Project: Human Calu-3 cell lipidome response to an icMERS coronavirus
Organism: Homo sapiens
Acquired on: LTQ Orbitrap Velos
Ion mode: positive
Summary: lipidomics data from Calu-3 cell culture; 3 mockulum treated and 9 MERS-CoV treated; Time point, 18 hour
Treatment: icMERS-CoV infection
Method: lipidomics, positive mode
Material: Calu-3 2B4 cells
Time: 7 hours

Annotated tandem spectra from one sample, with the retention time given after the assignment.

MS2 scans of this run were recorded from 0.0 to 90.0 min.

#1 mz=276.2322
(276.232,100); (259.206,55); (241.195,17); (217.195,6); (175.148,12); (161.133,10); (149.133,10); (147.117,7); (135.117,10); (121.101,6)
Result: Ion formula C18H30NO+; adduct and structure open. Confidence 0.98. RT 10.1 min.
Annotated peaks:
  121.101 C9H13+ loss of C9H17NO
  135.117 C10H15+ loss of C8H15NO
  147.117 C11H15+ loss of C7H15NO
  149.133 C11H17+ loss of C7H13NO
  161.133 C12H17+ loss of C6H13NO
  175.148 C13H19+ loss of C5H11NO
  217.195 C16H25+ loss of C2H5NO
  241.195 C18H25+ loss of H2O + NH3
  259.206 C18H27O+ loss of NH3
  276.232 precursor

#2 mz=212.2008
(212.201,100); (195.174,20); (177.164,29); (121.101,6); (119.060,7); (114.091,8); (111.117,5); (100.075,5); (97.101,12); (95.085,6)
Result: Ion formula C13H26NO+; adduct and structure open. Confidence 0.99. RT 12.8 min.
Annotated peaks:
  95.085 C7H11+ loss of C6H15NO
  97.101 C7H13+ loss of C6H13NO
  100.075 C5H10NO+ loss of C8H16
  111.117 C8H15+ loss of C5H11NO
  114.091 C6H12NO+ loss of C7H14
  177.164 C13H21+ loss of H2O + NH3
  195.174 C13H23O+ loss of NH3
  212.201 precursor

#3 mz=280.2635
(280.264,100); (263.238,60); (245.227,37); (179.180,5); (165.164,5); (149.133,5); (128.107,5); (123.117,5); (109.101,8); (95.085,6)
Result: Ion formula C18H34NO+; adduct and structure open. Likely class: Fatty Acyls. Confidence 1.00. RT 11.0 min.
Annotated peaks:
  95.085 C7H11+ loss of C11H23NO
  109.101 C8H13+ loss of C10H21NO
  123.117 C9H15+ loss of C9H19NO
  128.107 C7H14NO+ loss of C11H20
  149.133 C11H17+ loss of C7H17NO
  165.164 C12H21+ loss of C6H13NO
  179.180 C13H23+ loss of C5H11NO
  245.227 C18H29+ loss of H2O + NH3
  263.238 C18H31O+ loss of NH3
  280.264 precursor

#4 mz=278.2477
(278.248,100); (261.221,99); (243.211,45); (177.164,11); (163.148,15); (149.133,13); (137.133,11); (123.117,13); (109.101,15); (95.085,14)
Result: Ion formula C18H32NO+; adduct and structure open. Confidence 0.98. RT 11.0 min.
Annotated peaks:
  95.085 C7H11+ loss of C11H21NO
  109.101 C8H13+ loss of C10H19NO
  123.117 C9H15+ loss of C9H17NO
  137.133 C10H17+ loss of C8H15NO
  149.133 C11H17+ loss of C7H15NO
  163.148 C12H19+ loss of C6H13NO
  177.164 C13H21+ loss of C5H11NO
  243.211 C18H27+ loss of H2O + NH3
  261.221 C18H29O+ loss of NH3
  278.248 precursor

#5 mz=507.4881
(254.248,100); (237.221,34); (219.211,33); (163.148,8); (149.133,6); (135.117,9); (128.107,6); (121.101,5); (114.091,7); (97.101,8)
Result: Ion formula C32H63N2O2+; adduct and structure open. Confidence 0.91. RT 19.4 min.
Annotated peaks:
  97.101 C7H13+
  114.091 C6H12NO+
  121.101 C9H13+
  128.107 C7H14NO+
  135.117 C10H15+
  149.133 C11H17+
  163.148 C12H19+
  219.211 C16H27+
  237.221 C16H29O+
  254.248 C16H32NO+

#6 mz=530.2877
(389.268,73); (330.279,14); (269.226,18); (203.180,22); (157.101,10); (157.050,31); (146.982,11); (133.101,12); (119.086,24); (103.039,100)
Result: Likely formula C26H44NO8P ([M+H]+, ion C26H45NO8P+). Likely class: Glycerophospholipids. Confidence 0.97. RT 16.6 min.
Annotated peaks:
  103.039 C4H7O3+
  119.086 C9H11+
  133.101 C10H13+
  157.050 C7H9O4+
  157.101 C12H13+
  203.180 C15H23+
  269.226 C20H29+
  330.279 C22H36NO+
  389.268 C24H37O4+ loss of C2H8NO4P
Possible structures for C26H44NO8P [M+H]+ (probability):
  0.07 CCCCCC=CCC=CCC=CCC=CCCCC(=O)OCC(COP(=O)(O)OCCN)OC=O (in silico)
  0.06 CCCCCC=CCC=CCC=CCC=CCCCC(=O)OC(COC=O)COP(=O)(O)OCCN (in silico)
  0.87 not listed

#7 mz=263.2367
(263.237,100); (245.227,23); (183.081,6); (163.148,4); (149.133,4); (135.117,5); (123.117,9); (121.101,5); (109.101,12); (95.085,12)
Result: Ion formula C18H31O+; adduct and structure open. Likely class: Fatty Acyls. Confidence 1.00. RT 11.4 min.
Annotated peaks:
  95.085 C7H11+ loss of C11H20O
  109.101 C8H13+ loss of C10H18O
  121.101 C9H13+ loss of C9H18O
  123.117 C9H15+ loss of C9H16O
  135.117 C10H15+ loss of C8H16O
  149.133 C11H17+ loss of C7H14O
  163.148 C12H19+ loss of C6H12O
  245.227 C18H29+ loss of H2O
  263.237 precursor

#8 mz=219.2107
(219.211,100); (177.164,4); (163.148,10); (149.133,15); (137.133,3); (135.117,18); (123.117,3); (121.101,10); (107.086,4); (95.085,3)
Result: Ion formula C16H27+; adduct and structure open. Confidence 1.00. RT 19.4 min.
Annotated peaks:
  95.085 C7H11+ loss of C9H16
  107.086 C8H11+ loss of C8H16
  121.101 C9H13+ loss of C7H14
  123.117 C9H15+ loss of C7H12
  135.117 C10H15+ loss of C6H12
  137.133 C10H17+ loss of C6H10
  149.133 C11H17+ loss of C5H10
  163.148 C12H19+ loss of C4H8
  177.164 C13H21+ loss of C3H6
  219.211 precursor

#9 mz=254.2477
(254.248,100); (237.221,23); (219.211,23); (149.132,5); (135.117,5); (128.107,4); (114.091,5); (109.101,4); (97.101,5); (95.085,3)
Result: Likely formula C16H31NO ([M+H]+, ion C16H32NO+). Likely class: Fatty Acyls. Confidence 0.91. RT 10.5 min.
Annotated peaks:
  95.085 C7H11+ loss of C9H21NO
  97.101 C7H13+ loss of C9H19NO
  109.101 C8H13+ loss of C8H19NO
  114.091 C6H12NO+ loss of C10H20
  128.107 C7H14NO+ loss of C9H18
  135.117 C10H15+ loss of C6H17NO
  219.211 C16H27+ loss of H2O + NH3
  237.221 C16H29O+ loss of NH3
  254.248 precursor

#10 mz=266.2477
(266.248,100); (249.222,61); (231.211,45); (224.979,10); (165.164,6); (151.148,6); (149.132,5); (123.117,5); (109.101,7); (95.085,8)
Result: Ion formula C17H32NO+; adduct and structure open. Confidence 0.96. RT 10.4 min.
Annotated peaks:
  95.085 C7H11+ loss of C10H21NO
  109.101 C8H13+ loss of C9H19NO
  123.117 C9H15+ loss of C8H17NO
  149.132 C11H17+ loss of C6H15NO
  151.148 C11H19+ loss of C6H13NO
  165.164 C12H21+ loss of C5H11NO
  231.211 C17H27+ loss of H2O + NH3
  249.222 C17H29O+ loss of NH3
  266.248 precursor

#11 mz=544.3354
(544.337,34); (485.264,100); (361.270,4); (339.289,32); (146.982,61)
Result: Likely formula C26H52NO7P ([M+Na]+, ion C26H52NNaO7P+). Likely class: Glycerophospholipids. Confidence 0.99. RT 18.7 min.
Annotated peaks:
  146.982 C2H5NaO4P+
  339.289 C21H39O3+
  361.270 C21H38NaO3+ loss of C5H14NO4P
  485.264 C23H43NaO7P+ loss of C3H9N
  544.337 precursor

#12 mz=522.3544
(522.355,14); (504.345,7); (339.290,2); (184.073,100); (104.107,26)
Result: Lipid: LPC 18:1 (C26H52NO7P, [M+H]+). RT 19.5 min.
Annotated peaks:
  104.107 C5H14NO+
  184.073 C5H15NO4P+
  504.345 C26H51NO6P+ loss of H2O
  522.355 precursor

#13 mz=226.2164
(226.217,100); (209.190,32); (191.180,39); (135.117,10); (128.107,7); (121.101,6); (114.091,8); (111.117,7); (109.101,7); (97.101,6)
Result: Ion formula C14H28NO+; adduct and structure open. Likely class: Fatty Acyls. Confidence 0.92. RT 14.1 min.
Annotated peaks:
  97.101 C7H13+ loss of C7H15NO
  109.101 C8H13+ loss of C6H15NO
  111.117 C8H15+ loss of C6H13NO
  114.091 C6H12NO+ loss of C8H16
  121.101 C9H13+ loss of C5H15NO
  128.107 C7H14NO+ loss of C7H14
  191.180 C14H23+ loss of H2O + NH3
  209.190 C14H25O+ loss of NH3
  226.217 precursor

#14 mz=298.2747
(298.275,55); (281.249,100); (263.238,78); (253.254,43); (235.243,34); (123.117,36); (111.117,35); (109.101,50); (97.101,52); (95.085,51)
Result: Best ion formula, uncertain: C18H36NO2+. Confidence 0.80. RT 13.4 min.
Annotated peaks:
  95.085 C7H11+
  97.101 C7H13+
  109.101 C8H13+ loss of C10H23NO2
  111.117 C8H15+ loss of C10H21NO2
  123.117 C9H15+ loss of C9H21NO2
  235.243 C17H31+ loss of CH5NO2
  263.238 C18H31O+ loss of H2O + NH3
  281.249 C18H33O2+ loss of NH3
  298.275 precursor

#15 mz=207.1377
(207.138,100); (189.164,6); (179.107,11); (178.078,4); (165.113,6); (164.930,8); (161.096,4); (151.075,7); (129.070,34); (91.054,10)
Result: Ion formula C13H19O2+; adduct and structure open. Confidence 0.99. RT 11.7 min.
Annotated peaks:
  91.054 C7H7+ loss of C6H12O2
  129.070 C10H9+ loss of C3H10O2
  151.075 C9H11O2+ loss of C4H8
  161.096 C11H13O+ loss of C2H6O
  179.107 C11H15O2+ loss of C2H4
  207.138 precursor

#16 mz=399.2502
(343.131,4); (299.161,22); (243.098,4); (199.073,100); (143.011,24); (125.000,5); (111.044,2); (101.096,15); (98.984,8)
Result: Level 3: C18H39O7P | [M+H]+ | Tri(butoxyethyl)phosphate or isomer | CCCCOCCOP(=O)(OCCOCCCC)OCCOCCCC. Class: Organic phosphoric acids and derivatives. RT 11.6 min.
Annotated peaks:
  98.984 H4O4P+
  101.096 C6H13O+
  125.000 C2H6O4P+
  143.011 C2H8O5P+
  199.073 C6H16O5P+
  243.098 C8H20O6P+ loss of C10H20O
  299.161 C12H28O6P+ loss of C6H12O

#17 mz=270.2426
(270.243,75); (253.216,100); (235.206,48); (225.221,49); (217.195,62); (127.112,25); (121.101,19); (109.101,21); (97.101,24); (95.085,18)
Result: Ion formula C16H32NO2+; adduct and structure open. Confidence 0.99. RT 10.8 min.
Annotated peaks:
  95.085 C7H11+ loss of C9H21NO2
  97.101 C7H13+ loss of C9H19NO2
  109.101 C8H13+ loss of C8H19NO2
  121.101 C9H13+ loss of C7H19NO2
  127.112 C8H15O+ loss of C8H17NO
  217.195 C16H25+ loss of 2 H2O + NH3
  225.221 C15H29O+ loss of CH3NO
  235.206 C16H27O+ loss of H2O + NH3
  253.216 C16H29O2+ loss of NH3
  270.243 precursor

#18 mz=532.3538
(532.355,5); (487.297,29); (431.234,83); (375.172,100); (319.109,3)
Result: Formula C31H50NO4P ([M+H]+), rings plus double bonds: 8. No structure assigned. RT 10.3 min.
Annotated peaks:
  375.172 C21H28O4P+ loss of C10H23N
  431.234 C25H36O4P+ loss of C6H15N
  487.297 C29H44O4P+ loss of C2H7N
  532.355 precursor

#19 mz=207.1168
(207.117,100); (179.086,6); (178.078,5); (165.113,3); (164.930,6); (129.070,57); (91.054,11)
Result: Ion formula C16H15+; adduct and structure open. Confidence 1.00. RT 17.2 min.
Annotated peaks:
  91.054 C7H7+ loss of C9H8
  129.070 C10H9+ loss of C6H6
  179.086 C14H11+ loss of C2H4
  207.117 precursor

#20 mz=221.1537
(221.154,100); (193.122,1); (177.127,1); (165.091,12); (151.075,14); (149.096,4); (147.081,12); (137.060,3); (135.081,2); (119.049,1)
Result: Ion formula C14H21O2+; adduct and structure open. Likely class: Organooxygen compounds. Confidence 1.00. RT 12.6 min.
Annotated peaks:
  119.049 C8H7O+ loss of C6H14O
  135.081 C9H11O+ loss of C5H10O
  137.060 C8H9O2+ loss of C6H12
  147.081 C10H11O+ loss of C4H10O
  149.096 C10H13O+ loss of C4H8O
  151.075 C9H11O2+ loss of C5H10
  165.091 C10H13O2+ loss of C4H8
  177.127 C12H17O+ loss of C2H4O
  193.122 C12H17O2+ loss of C2H4
  221.154 precursor

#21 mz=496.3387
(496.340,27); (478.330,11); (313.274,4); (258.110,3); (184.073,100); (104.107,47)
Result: [M+H]+ of LPC 16:0, C24H50NO7P (rule-based lipid annotation). RT 18.7 min.
Annotated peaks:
  104.107 C5H14NO+
  184.073 C5H15NO4P+
  313.274 C19H37O3+ loss of C5H14NO4P
  478.330 C24H49NO6P+ loss of H2O
  496.340 precursor
